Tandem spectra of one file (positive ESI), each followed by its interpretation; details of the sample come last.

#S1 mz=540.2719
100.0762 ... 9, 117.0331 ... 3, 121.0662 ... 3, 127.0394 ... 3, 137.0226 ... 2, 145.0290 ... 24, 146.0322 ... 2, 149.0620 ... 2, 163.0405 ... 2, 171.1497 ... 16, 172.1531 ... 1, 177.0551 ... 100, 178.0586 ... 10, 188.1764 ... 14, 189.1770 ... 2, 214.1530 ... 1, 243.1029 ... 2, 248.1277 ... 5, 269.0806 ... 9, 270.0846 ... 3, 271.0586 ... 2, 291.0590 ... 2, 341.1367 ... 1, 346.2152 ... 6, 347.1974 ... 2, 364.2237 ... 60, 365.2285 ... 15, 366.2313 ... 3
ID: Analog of Diferuloyl putrescine (COc1cc(C=CC(=O)NCCCCNC(=O)C=Cc2ccc(O)c(OC)c2)ccc1O); mass difference +99.0684, +C5H9NO. That gives C29H37N3O7 ([M+H]+). Most simply a valine-size residue added, position undetermined. The formula is firmer than the structure. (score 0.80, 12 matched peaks). Eluted at 4.5 min.
Peak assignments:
- 117.0331 = C8H5O+
- 145.0290 = C9H5O2+
- 177.0551 = C10H9O3+
- 248.1277 = C14H18NO3+
- 347.1974 = C19H27N2O4+
- 364.2237 = C19H30N3O4+

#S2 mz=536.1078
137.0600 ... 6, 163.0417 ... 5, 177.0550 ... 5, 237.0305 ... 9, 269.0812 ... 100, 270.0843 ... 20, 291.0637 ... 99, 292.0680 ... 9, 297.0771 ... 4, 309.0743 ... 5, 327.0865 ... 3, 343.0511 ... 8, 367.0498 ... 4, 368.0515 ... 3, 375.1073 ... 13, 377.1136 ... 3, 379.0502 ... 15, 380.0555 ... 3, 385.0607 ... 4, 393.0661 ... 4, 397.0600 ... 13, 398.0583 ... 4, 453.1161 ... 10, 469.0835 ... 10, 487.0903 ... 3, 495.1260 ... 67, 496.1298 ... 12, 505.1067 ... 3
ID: Unknown. Eluted at 4.6 min.

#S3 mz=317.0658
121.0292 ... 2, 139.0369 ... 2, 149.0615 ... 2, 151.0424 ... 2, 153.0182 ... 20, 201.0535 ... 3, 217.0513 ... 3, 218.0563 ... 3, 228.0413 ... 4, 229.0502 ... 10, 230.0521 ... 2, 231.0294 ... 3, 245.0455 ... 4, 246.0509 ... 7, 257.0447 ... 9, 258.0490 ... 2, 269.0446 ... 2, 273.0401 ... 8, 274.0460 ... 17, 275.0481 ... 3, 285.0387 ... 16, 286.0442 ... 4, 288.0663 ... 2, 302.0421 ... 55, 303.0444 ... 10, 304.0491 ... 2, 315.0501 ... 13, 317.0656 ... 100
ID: The ion is C16H13O7+. (p = 1.00). Eluted at 5.1 min.
Peak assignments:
- 153.0182 = C7H5O4+
- 229.0502 = C13H9O4+ (loss of C3H4O3)
- 231.0294 = C12H7O5+ (loss of C4H6O2)
- 245.0455 = C13H9O5+ (loss of C3H4O2)
- 257.0447 = C14H9O5+ (loss of C2H4O2)
- 273.0401 = C14H9O6+ (loss of C2H4O)
- 285.0387 = C15H9O6+ (loss of CH4O)
- 302.0421 = C15H10O7+•
- 317.0656 = precursor

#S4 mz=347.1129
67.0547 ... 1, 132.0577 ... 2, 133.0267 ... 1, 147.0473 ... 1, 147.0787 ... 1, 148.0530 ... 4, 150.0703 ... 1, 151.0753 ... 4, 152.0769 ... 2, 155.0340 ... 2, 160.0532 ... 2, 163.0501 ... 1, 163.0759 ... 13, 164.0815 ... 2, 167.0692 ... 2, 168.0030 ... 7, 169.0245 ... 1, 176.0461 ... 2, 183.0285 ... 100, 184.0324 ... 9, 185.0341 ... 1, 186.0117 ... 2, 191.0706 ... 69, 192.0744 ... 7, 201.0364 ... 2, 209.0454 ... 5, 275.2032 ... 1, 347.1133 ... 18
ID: Ion C18H19O7+, likely [M+H]+ of C18H18O7; structure open. (p = 1.00). Eluted at 5.1 min.
Peak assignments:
- 163.0759 = C10H11O2+
- 183.0285 = C8H7O5+
- 191.0706 = C11H11O3+
- 209.0454 = C10H9O5+
- 347.1133 = precursor

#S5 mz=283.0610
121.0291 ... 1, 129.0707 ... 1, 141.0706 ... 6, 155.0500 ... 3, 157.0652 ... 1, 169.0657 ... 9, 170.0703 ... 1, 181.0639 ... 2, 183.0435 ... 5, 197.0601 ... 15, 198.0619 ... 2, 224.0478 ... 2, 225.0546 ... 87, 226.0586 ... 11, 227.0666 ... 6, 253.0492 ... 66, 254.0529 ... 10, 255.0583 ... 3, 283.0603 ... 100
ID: Ion C16H11O5+, likely [M+H]+ of C16H10O5; structure open. Likely class: Isoflavonoids. (p = 0.99). Eluted at 5.2 min.
Possible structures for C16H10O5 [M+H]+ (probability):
- Pseudobaptigenin, O=c1c(-c2ccc3c(c2)OCO3)coc2cc(O)ccc12 (0.21)
- Dehydromaackiain, Oc1ccc2c(c1)OCc1c-2oc2cc3c(cc12)OCO3 (0.06)
- something else (0.73)
Peak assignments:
- 169.0657 = C12H9O+
- 183.0435 = C12H7O2+
- 197.0601 = C13H9O2+ (loss of C3H2O3)
- 225.0546 = C14H9O3+ (loss of C2H2O2)
- 253.0492 = C15H9O4+ (loss of CH2O)
- 283.0603 = precursor

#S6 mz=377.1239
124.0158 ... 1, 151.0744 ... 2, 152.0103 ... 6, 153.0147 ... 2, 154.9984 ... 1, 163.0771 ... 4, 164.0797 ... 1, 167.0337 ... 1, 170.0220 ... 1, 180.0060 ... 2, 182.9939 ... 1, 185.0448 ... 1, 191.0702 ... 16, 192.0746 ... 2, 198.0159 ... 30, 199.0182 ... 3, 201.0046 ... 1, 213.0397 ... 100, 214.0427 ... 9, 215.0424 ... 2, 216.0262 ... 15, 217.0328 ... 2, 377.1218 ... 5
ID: Ion C19H21O8+, likely [M+H]+ of C19H20O8; structure open. Likely class: Flavonoids. (p = 0.99). Eluted at 5.3 min.
Possible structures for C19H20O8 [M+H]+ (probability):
- COc1ccc(C2CC(=O)c3c(O)c(OC)c(OC)c(O)c3O2)cc1OC (in silico) (0.12)
- COc1ccc(C2CC(=O)c3c(O)c(O)c(OC)c(OC)c3O2)cc1OC (in silico) (0.04)
- COc1ccc(C2CC(=O)c3c(O)c(OC)c(O)c(OC)c3O2)cc1OC (in silico) (0.03)
- something else (0.81)
Peak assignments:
- 191.0702 = C11H11O3+
- 198.0159 = C8H6O6+•
- 213.0397 = C9H9O6+
- 216.0262 = C8H8O7+•
- 377.1218 = precursor

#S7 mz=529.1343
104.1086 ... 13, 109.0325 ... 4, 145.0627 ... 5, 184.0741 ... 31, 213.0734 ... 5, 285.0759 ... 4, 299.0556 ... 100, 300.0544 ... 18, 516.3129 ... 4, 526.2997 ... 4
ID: No confident match or formula. Eluted at 5.6 min.

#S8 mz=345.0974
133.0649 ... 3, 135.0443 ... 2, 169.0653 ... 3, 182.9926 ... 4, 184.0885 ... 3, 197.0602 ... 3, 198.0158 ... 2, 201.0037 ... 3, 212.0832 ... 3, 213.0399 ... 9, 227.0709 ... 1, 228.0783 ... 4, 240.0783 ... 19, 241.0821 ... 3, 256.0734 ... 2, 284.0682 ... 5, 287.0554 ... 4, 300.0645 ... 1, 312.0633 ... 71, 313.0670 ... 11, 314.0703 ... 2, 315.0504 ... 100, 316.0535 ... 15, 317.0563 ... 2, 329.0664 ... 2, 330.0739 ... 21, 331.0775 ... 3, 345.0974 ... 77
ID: Tentative: Nevadensin (C18H16O7, [M+H]+), COc1ccc(-c2cc(=O)c3c(O)c(OC)c(O)c(OC)c3o2)cc1, or a close isomer. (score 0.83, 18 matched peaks). Eluted at 5.8 min.
Peak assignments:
- 133.0649 = C9H9O+
- 135.0443 = C8H7O2+
- 197.0602 = C13H9O2+
- 201.0037 = C7H5O7+
- 213.0399 = C9H9O6+
- 227.0709 = C14H11O3+
- 287.0554 = C15H11O6+ (loss of C3H6O)
- 312.0633 = C17H12O6+•
- 315.0504 = C16H11O7+ (loss of C2H6)
- 330.0739 = C17H14O7+•
- 345.0974 = precursor

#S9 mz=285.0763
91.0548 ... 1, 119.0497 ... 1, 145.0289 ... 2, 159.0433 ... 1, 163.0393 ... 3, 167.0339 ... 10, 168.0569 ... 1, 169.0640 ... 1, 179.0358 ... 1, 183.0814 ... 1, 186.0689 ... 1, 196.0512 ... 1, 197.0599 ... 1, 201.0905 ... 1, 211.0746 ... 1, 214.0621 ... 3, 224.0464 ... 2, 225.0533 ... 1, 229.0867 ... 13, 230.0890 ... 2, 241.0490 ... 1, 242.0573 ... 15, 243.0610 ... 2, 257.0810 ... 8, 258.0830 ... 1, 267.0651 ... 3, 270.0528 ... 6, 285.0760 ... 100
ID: Tentative: Prunetin (C16H12O5, [M+H]+), COc1cc(O)c2c(=O)c(-c3ccc(O)cc3)coc2c1, or a close isomer. Belongs to Phenylpropanoids and polyketides > Isoflavonoids. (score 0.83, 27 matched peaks). Eluted at 5.8 min.
Peak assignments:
- 91.0548 = C7H7+
- 119.0497 = C8H7O+
- 145.0289 = C9H5O2+
- 159.0433 = C10H7O2+
- 163.0393 = C9H7O3+
- 167.0339 = C8H7O4+
- 169.0640 = C12H9O+
- 183.0814 = C13H11O+
- 197.0599 = C13H9O2+ (loss of C3H4O3)
- 201.0905 = C13H13O2+ (loss of C3O3)
- 211.0746 = C14H11O2+ (loss of C2H2O3)
- 214.0621 = C13H10O3+•
- 224.0464 = C14H8O3+•
- 229.0867 = C14H13O3+ (loss of C2O2)
- 241.0490 = C14H9O4+ (loss of C2H4O)
- 242.0573 = C14H10O4+•
- 257.0810 = C15H13O4+ (loss of CO)
- 267.0651 = C16H11O4+ (loss of H2O)
- 270.0528 = C15H10O5+•
- 285.0760 = precursor

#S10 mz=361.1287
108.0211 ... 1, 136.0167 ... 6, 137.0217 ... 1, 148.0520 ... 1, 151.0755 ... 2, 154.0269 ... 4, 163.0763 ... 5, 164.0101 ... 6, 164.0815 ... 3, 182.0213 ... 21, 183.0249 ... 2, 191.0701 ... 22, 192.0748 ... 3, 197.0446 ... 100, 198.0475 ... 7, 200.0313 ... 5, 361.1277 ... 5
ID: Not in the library, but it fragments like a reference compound (COc1ccc(C=CC(=O)c2ccc(OC)cc2OC)c(OC)c1) offset by +31.9898 = +O2. So [M+H]+ of C19H20O7. Most simply two more oxygens, position undetermined. The link is tentative. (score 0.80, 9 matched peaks). Eluted at 5.9 min.
Peak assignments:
- 151.0755 = C9H11O2+
- 163.0763 = C10H11O2+
- 182.0213 = C8H6O5+•
- 191.0701 = C11H11O3+
- 197.0446 = C9H9O5+
- 361.1277 = precursor

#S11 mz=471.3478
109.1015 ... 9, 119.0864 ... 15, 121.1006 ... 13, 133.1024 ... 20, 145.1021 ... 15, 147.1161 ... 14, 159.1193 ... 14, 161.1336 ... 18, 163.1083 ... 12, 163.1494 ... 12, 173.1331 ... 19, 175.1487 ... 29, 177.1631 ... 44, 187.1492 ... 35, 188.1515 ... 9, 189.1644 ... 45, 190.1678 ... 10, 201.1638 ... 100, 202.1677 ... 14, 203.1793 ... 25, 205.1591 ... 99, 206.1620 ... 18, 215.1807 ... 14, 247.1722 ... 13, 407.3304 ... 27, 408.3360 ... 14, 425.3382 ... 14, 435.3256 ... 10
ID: Ion C30H47O4+, likely [M+H]+ of C30H46O4; structure open. Likely class: Prenol lipids. (p = 0.93). Eluted at 6.0 min.
Peak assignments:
- 109.1015 = C8H13+
- 119.0864 = C9H11+
- 121.1006 = C9H13+
- 145.1021 = C11H13+
- 147.1161 = C11H15+
- 161.1336 = C12H17+
- 173.1331 = C13H17+
- 175.1487 = C13H19+
- 177.1631 = C13H21+
- 187.1492 = C14H19+
- 189.1644 = C14H21+
- 201.1638 = C15H21+
- 203.1793 = C15H23+
- 205.1591 = C14H21O+
- 215.1807 = C16H23+
- 407.3304 = C29H43O+ (loss of CH2O2 + H2O)
- 435.3256 = C30H43O2+ (loss of 2 H2O)

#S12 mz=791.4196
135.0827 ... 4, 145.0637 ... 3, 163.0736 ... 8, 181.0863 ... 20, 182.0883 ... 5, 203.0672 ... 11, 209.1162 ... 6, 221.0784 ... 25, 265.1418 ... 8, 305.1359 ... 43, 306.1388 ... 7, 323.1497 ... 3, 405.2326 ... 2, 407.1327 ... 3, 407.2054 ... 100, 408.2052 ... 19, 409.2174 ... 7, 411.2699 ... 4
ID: The ion is C40H64NaO14+. (p = 0.99). Eluted at 6.1 min.
Peak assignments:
- 163.0736 = C8H12NaO2+
- 181.0863 = C10H13O3+
- 203.0672 = C10H12NaO3+
- 221.0784 = C10H14NaO4+
- 265.1418 = C13H22NaO4+
- 305.1359 = C15H22NaO5+
- 407.2054 = C20H32NaO7+
- 409.2174 = C29H29O2+

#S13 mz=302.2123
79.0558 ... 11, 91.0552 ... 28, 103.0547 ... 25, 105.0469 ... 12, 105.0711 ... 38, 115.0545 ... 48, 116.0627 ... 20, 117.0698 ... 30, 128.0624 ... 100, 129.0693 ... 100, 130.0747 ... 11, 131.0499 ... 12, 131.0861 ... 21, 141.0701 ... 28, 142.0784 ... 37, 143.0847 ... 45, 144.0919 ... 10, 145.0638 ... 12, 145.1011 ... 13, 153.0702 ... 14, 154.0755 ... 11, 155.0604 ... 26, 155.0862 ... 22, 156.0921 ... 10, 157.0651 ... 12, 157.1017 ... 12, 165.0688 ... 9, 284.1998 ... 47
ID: The ion is C19H28NO2+. (p = 0.99). Eluted at 6.2 min.
Peak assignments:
- 91.0552 = C7H7+
- 103.0547 = C8H7+
- 115.0545 = C9H7+
- 116.0627 = C9H8+•
- 117.0698 = C9H9+
- 128.0624 = C10H8+•
- 129.0693 = C10H9+
- 131.0499 = C9H7O+
- 131.0861 = C10H11+
- 141.0701 = C11H9+
- 142.0784 = C11H10+•
- 145.1011 = C11H13+
- 153.0702 = C12H9+
- 155.0862 = C12H11+
- 157.0651 = C11H9O+
- 157.1017 = C12H13+

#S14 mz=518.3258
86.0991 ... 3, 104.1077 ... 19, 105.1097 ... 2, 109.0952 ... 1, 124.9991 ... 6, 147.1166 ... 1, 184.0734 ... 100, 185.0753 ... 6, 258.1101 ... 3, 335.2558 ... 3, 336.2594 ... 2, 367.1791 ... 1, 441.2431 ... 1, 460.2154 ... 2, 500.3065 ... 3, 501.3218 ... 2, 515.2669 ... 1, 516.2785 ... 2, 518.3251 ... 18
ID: Fragments are those of a lysophosphatidylcholine. Mass fits LPC 18:3, C26H48NO7P, as [M+H]+. Eluted at 6.5 min.
Peak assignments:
- 104.1077 = C5H14NO+
- 124.9991 = C2H6O4P+
- 184.0734 = C5H15NO4P+
- 518.3251 = precursor

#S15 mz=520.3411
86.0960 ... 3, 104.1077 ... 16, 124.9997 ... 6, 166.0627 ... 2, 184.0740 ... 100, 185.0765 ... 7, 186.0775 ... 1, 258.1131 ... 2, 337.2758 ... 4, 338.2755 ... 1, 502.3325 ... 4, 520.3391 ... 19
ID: Fragments are those of a lysophosphatidylcholine. Mass fits LPC 18:2, C26H50NO7P, as [M+H]+. Eluted at 6.8 min.
Peak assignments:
- 104.1077 = C5H14NO+
- 124.9997 = C2H6O4P+
- 184.0740 = C5H15NO4P+
- 520.3391 = precursor

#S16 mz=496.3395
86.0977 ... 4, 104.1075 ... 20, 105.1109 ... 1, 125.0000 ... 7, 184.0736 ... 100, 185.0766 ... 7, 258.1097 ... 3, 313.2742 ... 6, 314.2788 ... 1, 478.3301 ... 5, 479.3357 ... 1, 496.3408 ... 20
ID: [M+H]+ of LPC 16:0, C24H50NO7P (rule-based lipid annotation). Branching and the place of the chain on the backbone are not determined. Eluted at 7.0 min.
Peak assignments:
- 104.1075 = C5H14NO+
- 125.0000 = C2H6O4P+
- 184.0736 = C5H15NO4P+
- 313.2742 = C19H37O3+
- 478.3301 = C24H49NO6P+ (loss of H2O)
- 496.3408 = precursor

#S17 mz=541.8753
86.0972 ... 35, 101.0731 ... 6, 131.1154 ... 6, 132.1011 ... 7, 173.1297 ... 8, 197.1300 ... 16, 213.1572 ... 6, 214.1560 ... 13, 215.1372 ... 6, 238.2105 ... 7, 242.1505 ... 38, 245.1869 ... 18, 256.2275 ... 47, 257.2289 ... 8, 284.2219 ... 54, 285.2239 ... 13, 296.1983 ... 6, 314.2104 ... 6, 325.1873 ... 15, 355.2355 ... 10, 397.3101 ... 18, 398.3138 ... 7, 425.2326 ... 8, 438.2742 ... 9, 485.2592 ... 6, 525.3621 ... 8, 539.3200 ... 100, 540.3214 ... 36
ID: Unknown. Eluted at 7.2 min.

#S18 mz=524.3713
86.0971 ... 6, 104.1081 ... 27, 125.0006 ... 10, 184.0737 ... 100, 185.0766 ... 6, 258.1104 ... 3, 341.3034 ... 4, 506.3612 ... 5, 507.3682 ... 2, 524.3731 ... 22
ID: Lipid: LPC 18:0 (C26H54NO7P, [M+H]+). The spectrum gives chain length, not branching or attachment site. Eluted at 7.7 min.
Peak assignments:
- 86.0971 = C5H12N+
- 104.1081 = C5H14NO+
- 125.0006 = C2H6O4P+
- 184.0737 = C5H15NO4P+
- 506.3612 = C26H53NO6P+ (loss of H2O)
- 524.3731 = precursor

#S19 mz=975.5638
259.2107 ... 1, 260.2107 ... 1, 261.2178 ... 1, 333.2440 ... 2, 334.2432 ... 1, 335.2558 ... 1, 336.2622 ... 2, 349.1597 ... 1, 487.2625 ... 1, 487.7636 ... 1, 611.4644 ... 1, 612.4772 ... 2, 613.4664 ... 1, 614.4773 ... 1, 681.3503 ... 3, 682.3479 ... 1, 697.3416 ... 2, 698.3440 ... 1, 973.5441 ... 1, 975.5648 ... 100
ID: Unknown. Eluted at 8.5 min.

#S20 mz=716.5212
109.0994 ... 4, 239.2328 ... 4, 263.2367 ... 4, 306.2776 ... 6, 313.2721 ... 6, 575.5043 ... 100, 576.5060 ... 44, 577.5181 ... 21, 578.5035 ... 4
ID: PE 34:2, C39H74NO8P, [M+H]+; phosphatidylethanolamine by its class-specific fragments. Eluted at 9.4 min.
Peak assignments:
- 263.2367 = C18H31O+
- 575.5043 = C37H67O4+
- 577.5181 = C37H69O4+

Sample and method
Source given for the study: food fermentation metagenome
MS platform: maXis
Study design: Global FoodOmics study of food samples including chocolate, tea, egg, dairy and others from a plate of fermented or ethanol-extracted foods. Runs are different food items analysed by LC-MS/MS, plus solvent blanks and standards. The design is a survey of food types rather than a treatment comparison.
Material: plant
Food item: relief tonics
Method: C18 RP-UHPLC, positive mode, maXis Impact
Extract: ethanol
Project: GFOP - Food - Plate6 chocolate tea egg
